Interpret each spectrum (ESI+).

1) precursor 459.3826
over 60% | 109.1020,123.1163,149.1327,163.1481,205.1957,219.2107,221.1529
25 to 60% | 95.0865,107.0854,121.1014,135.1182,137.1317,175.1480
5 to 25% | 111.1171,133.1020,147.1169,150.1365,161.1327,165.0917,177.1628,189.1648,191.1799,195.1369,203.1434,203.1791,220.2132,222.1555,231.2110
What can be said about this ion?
Ion C30H51O3+, likely [M+H]+ of C30H50O3; structure open. Elutes at 501 s.
Annotated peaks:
231.2110 = C17H27+
221.1529 = C14H21O2+
219.2107 = C16H27+
205.1957 = C15H25+
203.1791 = C15H23+
203.1434 = C14H19O+
195.1369 = C12H19O2+
191.1799 = C14H23+
177.1628 = C13H21+
175.1480 = C13H19+
165.0917 = C10H13O2+
163.1481 = C12H19+
161.1327 = C12H17+
149.1327 = C11H17+
137.1317 = C10H17+
123.1163 = C9H15+
111.1171 = C8H15+
109.1020 = C8H13+
107.0854 = C8H11+

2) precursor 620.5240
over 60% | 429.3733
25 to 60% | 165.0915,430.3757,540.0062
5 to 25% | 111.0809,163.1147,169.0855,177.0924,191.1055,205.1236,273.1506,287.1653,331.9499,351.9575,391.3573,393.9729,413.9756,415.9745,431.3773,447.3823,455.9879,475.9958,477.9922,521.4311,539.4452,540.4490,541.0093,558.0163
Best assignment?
Ion C38H70NO5+, likely [M+NH4]+ of C38H66O5; structure open. Elutes at 538 s.
Annotated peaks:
539.4452 = C36H59O3+ loss of C2H11NO2
447.3823 = C29H51O3+
429.3733 = C29H49O2+
391.3573 = C26H47O2+
287.1653 = C18H23O3+
191.1055 = C12H15O2+
169.0855 = C9H13O3+
165.0915 = C10H13O2+
111.0809 = C7H11O+

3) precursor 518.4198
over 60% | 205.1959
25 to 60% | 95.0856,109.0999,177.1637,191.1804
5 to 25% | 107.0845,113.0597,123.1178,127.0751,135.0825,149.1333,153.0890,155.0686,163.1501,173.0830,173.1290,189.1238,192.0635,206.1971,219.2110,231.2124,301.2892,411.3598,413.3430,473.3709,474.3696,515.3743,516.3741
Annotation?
The ion is C32H56NO4+. Elutes at 517 s.
Annotated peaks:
413.3430 = C28H45O2+
411.3598 = C29H47O+
301.2892 = C22H37+
219.2110 = C16H27+
205.1959 = C15H25+
177.1637 = C13H21+
173.0830 = C11H11NO+•
127.0751 = C7H11O2+
113.0597 = C6H9O2+
107.0845 = C8H11+
95.0856 = C7H11+

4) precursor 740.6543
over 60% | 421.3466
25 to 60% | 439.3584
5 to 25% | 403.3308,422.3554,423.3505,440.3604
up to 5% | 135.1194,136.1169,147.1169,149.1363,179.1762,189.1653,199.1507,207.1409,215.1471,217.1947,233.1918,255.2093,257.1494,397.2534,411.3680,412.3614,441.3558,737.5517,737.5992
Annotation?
No confident match or formula. Elutes at 624 s.

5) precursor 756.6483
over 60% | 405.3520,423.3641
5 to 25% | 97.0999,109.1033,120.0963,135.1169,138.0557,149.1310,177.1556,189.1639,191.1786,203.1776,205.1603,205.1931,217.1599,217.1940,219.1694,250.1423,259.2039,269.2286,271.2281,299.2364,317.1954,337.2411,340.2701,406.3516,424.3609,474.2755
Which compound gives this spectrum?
The ion is C48H86NO5+. Elutes at 641 s.
Annotated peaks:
406.3516 = C22H48NO5+
405.3520 = C30H45+
299.2364 = C21H31O+
271.2281 = C19H29N+•
250.1423 = C14H20NO3+
217.1940 = C16H25+
191.1786 = C14H23+
189.1639 = C14H21+

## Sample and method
Source: Atta texana
Instrument: maXis
Study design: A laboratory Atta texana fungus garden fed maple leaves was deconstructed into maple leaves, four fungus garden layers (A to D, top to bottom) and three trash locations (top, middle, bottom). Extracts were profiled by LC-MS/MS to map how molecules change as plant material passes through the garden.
Material: fungus garden
Method: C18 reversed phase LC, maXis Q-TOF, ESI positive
Extract: dichloromethane-methanol (2:1)
Setting: fungus garden layer D
Dataset: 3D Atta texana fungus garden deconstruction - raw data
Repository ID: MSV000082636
